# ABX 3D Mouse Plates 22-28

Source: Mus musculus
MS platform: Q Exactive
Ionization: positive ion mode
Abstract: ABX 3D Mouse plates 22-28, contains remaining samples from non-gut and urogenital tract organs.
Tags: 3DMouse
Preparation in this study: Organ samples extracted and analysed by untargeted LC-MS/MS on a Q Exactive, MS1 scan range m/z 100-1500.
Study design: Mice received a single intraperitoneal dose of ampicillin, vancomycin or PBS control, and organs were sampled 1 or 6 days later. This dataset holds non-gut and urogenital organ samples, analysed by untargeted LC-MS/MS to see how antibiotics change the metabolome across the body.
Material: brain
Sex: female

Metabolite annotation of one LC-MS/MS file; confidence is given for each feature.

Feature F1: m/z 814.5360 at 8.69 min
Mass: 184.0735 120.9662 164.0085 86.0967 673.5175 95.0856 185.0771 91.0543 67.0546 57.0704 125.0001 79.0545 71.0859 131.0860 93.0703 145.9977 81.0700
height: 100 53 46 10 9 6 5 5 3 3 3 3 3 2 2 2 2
label: - - [C2H8NNaO4P+] [C5H12N+] - [C7H11+] - [C7H7+] - - - - - - - - -
Result: Ion formula C45H78NNaO8P+; adduct and structure open. Another ion of the same compound would help confirm this.

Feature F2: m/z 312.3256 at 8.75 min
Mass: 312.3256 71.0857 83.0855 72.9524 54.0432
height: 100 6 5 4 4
label: [C20H42NO+ precursor] [C5H11+] [C6H11+] - -
Result: Ion formula C20H42NO+; adduct and structure open.

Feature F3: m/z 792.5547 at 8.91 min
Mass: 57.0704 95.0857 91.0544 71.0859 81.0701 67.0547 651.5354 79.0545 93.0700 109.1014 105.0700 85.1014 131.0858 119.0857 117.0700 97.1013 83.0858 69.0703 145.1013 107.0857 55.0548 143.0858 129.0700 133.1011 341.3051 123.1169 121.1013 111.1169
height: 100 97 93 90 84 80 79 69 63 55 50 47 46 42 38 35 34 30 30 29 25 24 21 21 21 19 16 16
label: [C4H9+] [C7H11+] [C7H7+] [C5H11+] [C6H9+] [C5H7+] [C43H71O4+ (loss of C2H8NO4P)] [C6H7+] [C7H9+] [C8H13+] [C8H9+] [C6H13+] [C10H11+] [C9H11+] [C9H9+] [C7H13+] [C6H11+] [C5H9+] [C11H13+] [C8H11+] [C4H7+] [C11H11+] [C10H9+] [C10H13+] [C21H41O3+] [C9H15+] [C9H13+] [C8H15+]
Result: Ion formula C45H79NO8P+; adduct and structure open.

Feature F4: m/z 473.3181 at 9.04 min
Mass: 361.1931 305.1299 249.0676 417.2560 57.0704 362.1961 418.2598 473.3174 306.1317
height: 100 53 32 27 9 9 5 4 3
label: [C21H30O3P+ (loss of C8H16)] [C17H22O3P+ (loss of C12H24)] [C13H14O3P+] [C25H38O3P+ (loss of C4H8)] [C4H9+] - - [C29H46O3P+ precursor] -
Result: C29H46O3P+; most likely C29H45O3P as [M+H]+. No structure assigned.
Possible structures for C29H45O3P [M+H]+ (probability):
- CC(C)(C)c1ccc(OP(C)(=O)Oc2ccc(C(C)(C)C)cc2C(C)(C)C)c(C(C)(C)C)c1, p=25%
- bis(2,4-ditert-butylphenyl) methyl phosphite, COP(Oc1ccc(C(C)(C)C)cc1C(C)(C)C)Oc1ccc(C(C)(C)C)cc1C(C)(C)C, p=14%
- Cc1cc(C(C)(C)C)c(OP(O)Oc2ccc(C(C)(C)C)cc2C(C)(C)C)c(C(C)(C)C)c1, p=11%
- none of these, p=50%

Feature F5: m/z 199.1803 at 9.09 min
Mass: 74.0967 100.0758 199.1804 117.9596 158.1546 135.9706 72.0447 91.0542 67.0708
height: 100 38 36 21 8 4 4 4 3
label: [C4H12N+ (loss of C7H11NO)] [C5H10NO+ (loss of C6H13N)] [C11H23N2O+ precursor] - [C9H20NO+ (loss of C2H3N)] - - - -
Result: C11H23N2O+; most likely C11H22N2O as [M+H]+. No structure assigned. Class: Organic carbonic acids and derivatives.
Possible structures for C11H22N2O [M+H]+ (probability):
- 3-cyclohexyl-1,1-diethylurea, CCN(CC)C(=O)NC1CCCCC1, p=35%
- none of these, p=65%

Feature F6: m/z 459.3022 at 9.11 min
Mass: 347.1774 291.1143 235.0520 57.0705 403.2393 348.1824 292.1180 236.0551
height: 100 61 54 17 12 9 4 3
label: [C20H28O3P+ (loss of C8H16)] [C16H20O3P+ (loss of C12H24)] [C12H12O3P+] [C4H9+] [C24H36O3P+ (loss of C4H8)] - - -
Result: C28H44O3P+; most likely C28H43O3P as [M+H]+. No structure assigned.
Possible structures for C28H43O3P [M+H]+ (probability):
- bis(2,4-ditert-butylphenyl) hydrogen phosphite, CC(C)(C)c1ccc(OP(O)Oc2ccc(C(C)(C)C)cc2C(C)(C)C)c(C(C)(C)C)c1, p=49%
- bis(3,5-ditert-butylphenyl) hydrogen phosphite, CC(C)(C)c1cc(OP(O)Oc2cc(C(C)(C)C)cc(C(C)(C)C)c2)cc(C(C)(C)C)c1, p=3%
- bis(3,4-ditert-butylphenyl) hydrogen phosphite, CC(C)(C)c1ccc(OP(O)Oc2ccc(C(C)(C)C)c(C(C)(C)C)c2)cc1C(C)(C)C, p=3%
- none of these, p=45%

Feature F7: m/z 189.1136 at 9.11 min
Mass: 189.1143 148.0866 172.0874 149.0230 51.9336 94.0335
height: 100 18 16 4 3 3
label: [C10H13N4+ precursor] [C8H10N3+ (loss of C2H3N)] [C10H10N3+ (loss of NH3)] - - -
Result: Ion formula C10H13N4+; adduct and structure open.

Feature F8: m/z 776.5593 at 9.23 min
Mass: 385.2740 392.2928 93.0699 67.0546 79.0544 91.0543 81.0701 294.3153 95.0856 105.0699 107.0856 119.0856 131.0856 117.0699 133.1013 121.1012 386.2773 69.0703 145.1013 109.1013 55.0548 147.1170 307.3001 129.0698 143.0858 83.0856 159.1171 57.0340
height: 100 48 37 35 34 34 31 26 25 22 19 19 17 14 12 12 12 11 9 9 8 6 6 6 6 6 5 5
label: [C25H37O3+] [C20H43NO4P+] [C7H9+] [C5H7+] [C6H7+] [C7H7+] [C6H9+] [C20H40N+] [C7H11+] [C8H9+] [C8H11+] [C9H11+] [C10H11+] [C9H9+] [C10H13+] [C9H13+] - [C5H9+] [C11H13+] [C8H13+] [C4H7+] [C11H15+] [C21H39O+] [C10H9+] [C11H11+] [C6H11+] [C12H15+] [C3H5O+]
Result: Ion formula C45H79NO7P+; adduct and structure open.

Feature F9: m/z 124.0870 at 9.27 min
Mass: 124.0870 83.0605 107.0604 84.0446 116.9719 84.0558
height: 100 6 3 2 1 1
label: [C6H10N3+ precursor] [C4H7N2+ (loss of C2H3N)] [C6H7N2+ (loss of NH3)] - - [C3H6N3+ (loss of C3H4)]
Result: Ion formula C6H10N3+; adduct and structure open.

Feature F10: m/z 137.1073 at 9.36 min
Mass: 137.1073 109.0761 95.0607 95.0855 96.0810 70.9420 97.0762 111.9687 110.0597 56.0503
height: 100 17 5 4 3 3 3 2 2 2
label: [C8H13N2+ precursor] [C6H9N2+ (loss of C2H4)] [C5H7N2+ (loss of C3H6)] [C7H11+ (loss of CH2N2)] [C6H10N+ (loss of C2H3N)] - [C5H9N2+ (loss of C3H4)] - - [C3H6N+ (loss of C5H7N)]
Result: Ion formula C8H13N2+; adduct and structure open.

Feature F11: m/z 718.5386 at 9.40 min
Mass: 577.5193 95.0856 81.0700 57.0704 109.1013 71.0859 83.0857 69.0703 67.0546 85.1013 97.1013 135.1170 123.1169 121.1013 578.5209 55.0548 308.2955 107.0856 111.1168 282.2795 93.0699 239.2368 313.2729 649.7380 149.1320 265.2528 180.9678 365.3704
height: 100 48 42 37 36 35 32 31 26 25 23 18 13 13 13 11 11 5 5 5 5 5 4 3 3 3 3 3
label: [C37H69O4+ (loss of C2H8NO4P)] [C7H11+] [C6H9+] [C4H9+] [C8H13+] [C5H11+] [C6H11+] [C5H9+] [C5H7+] [C6H13+] [C7H13+] [C10H15+] [C9H15+] [C9H13+] - [C4H7+] [C20H38NO+] [C8H11+] [C8H15+] [C18H36NO+] [C7H9+] [C16H31O+] - - - - - -
Result: PE 34:1, C39H76NO8P, [M+H]+; phosphatidylethanolamine by its class-specific fragments. Sum composition; the individual chains are not resolved.

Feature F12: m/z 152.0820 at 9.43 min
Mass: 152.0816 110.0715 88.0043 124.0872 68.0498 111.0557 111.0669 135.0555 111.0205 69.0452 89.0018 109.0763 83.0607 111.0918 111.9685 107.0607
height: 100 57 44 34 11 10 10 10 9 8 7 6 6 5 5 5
label: [C7H10N3O+ precursor] [C5H8N3+ (loss of C2H2O)] - [C6H10N3+ (loss of CO)] [C4H6N+ (loss of C3H4N2O)] [C5H7N2O+ (loss of C2H3N)] - [C7H7N2O+ (loss of NH3)] - [C3H5N2+ (loss of C4H5NO)] - [C6H9N2+ (loss of HNCO)] [C4H7N2+ (loss of C3H3NO)] - - [C6H7N2+ (loss of CH3NO)]
Result: Ion formula C7H10N3O+; adduct and structure open.
Possible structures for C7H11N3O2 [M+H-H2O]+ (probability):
- 3-amino-4-(1H-imidazol-5-yl)butanoic acid, NC(CC(=O)O)Cc1cnc[nH]1, p=30%
- 1-Methyl-L-histidine, Cn1cnc(CC(N)C(=O)O)c1, p=4%
- none of these, p=66%

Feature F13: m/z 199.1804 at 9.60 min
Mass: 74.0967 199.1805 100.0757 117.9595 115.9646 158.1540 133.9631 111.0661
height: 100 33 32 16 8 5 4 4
label: [C4H12N+ (loss of C7H11NO)] [C11H23N2O+ precursor] [C5H10NO+ (loss of C6H13N)] - - [C9H20NO+ (loss of C2H3N)] - -
Result: C11H23N2O+; most likely C11H22N2O as [M+H]+. No structure assigned.
Possible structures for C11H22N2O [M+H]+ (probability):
- 3-cyclohexyl-1,1-diethylurea, CCN(CC)C(=O)NC1CCCCC1, p=19%
- none of these, p=81%

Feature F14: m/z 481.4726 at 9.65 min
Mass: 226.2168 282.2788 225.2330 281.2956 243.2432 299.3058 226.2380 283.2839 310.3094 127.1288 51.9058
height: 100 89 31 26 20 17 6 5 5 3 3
label: [C14H28NO+] [C18H36NO+ (loss of C12H25NO)] [C14H29N2+] [C18H37N2+] [C14H31N2O+] [C18H39N2O+ (loss of C12H22O)] - - [C20H40NO+ (loss of C10H21NO)] - -
Result: C30H61N2O2+; most likely C30H60N2O2 as [M+H]+. No structure assigned.
Possible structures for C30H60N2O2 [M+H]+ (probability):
- CCCCCCCCCCCCCCCC(=O)NCCNC(=O)CCCCCCCCCCC (in silico), p=18%
- none of these, p=82%

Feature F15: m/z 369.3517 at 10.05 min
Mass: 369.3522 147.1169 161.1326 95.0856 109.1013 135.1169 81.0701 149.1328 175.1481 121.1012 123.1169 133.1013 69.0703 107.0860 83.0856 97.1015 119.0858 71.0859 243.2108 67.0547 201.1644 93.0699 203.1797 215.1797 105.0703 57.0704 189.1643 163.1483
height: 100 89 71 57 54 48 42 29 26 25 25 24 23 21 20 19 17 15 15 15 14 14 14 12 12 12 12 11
label: [C27H45+ precursor] [C11H15+] [C12H17+] [C7H11+] [C8H13+] [C10H15+] [C6H9+] [C11H17+] [C13H19+ (loss of C14H26)] [C9H13+] [C9H15+] [C10H13+] [C5H9+] [C8H11+] [C6H11+] [C7H13+] [C9H11+] [C5H11+] [C18H27+ (loss of C9H18)] [C5H7+] [C15H21+ (loss of C12H24)] [C7H9+] [C15H23+ (loss of C12H22)] [C16H23+ (loss of C11H22)] [C8H9+] [C4H9+] [C14H21+ (loss of C13H24)] [C12H19+]
Result: Ion formula C27H45+; adduct and structure open.

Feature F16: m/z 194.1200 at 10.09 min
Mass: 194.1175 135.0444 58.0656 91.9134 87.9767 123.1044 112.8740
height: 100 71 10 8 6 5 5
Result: No annotation.

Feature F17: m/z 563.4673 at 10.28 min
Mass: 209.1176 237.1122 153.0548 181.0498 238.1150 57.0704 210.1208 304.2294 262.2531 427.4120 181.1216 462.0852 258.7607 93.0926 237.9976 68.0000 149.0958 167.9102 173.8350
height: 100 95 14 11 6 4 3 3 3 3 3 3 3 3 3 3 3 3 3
label: [C12H17O3+] [C13H17O4+] [C8H9O3+] [C9H9O4+] - - - - - - - - - - - - - - -
Result: C35H63O5+; most likely C35H62O5 as [M+H]+. No structure assigned.

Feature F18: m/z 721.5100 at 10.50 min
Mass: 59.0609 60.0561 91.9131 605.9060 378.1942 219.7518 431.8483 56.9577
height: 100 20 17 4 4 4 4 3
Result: No annotation.

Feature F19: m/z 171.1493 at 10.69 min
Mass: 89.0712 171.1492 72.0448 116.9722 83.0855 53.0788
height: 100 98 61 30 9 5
label: [C3H9N2O+ (loss of C6H10)] [C9H19N2O+ precursor] [C3H6NO+ (loss of C6H13N)] - [C6H11+ (loss of C3H8N2O)] -
Result: C9H19N2O+; most likely C9H18N2O as [M+H]+. No structure assigned.
Possible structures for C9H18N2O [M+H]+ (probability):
- 3-Cyclohexyl-1,1-dimethylurea, CN(C)C(=O)NC1CCCCC1, p=35%
- none of these, p=65%

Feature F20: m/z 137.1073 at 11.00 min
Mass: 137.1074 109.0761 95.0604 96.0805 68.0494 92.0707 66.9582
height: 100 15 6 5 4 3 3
label: [C8H13N2+ precursor] [C6H9N2+ (loss of C2H4)] [C5H7N2+ (loss of C3H6)] [C6H10N+ (loss of C2H3N)] [C4H6N+ (loss of C4H7N)] - -
Result: Ion formula C8H13N2+; adduct and structure open.

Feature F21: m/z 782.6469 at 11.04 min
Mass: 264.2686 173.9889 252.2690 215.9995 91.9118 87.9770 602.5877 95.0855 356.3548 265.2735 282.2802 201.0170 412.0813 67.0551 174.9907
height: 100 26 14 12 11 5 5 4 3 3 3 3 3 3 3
label: [C18H34N+] - [C17H34N+] - - - [C40H76NO2+ (loss of C6H12O6)] [C7H11+] - - - - - - -
Result: hexosylceramide; HexCer 18:1;O2/22:1; C46H87NO8; [M+H]+.

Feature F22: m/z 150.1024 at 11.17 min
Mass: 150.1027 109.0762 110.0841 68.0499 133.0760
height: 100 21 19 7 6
label: [C8H12N3+ precursor] [C6H9N2+ (loss of C2H3N)] - [C4H6N+ (loss of C4H6N2)] [C8H9N2+ (loss of NH3)]
Result: Ion formula C8H12N3+; adduct and structure open.
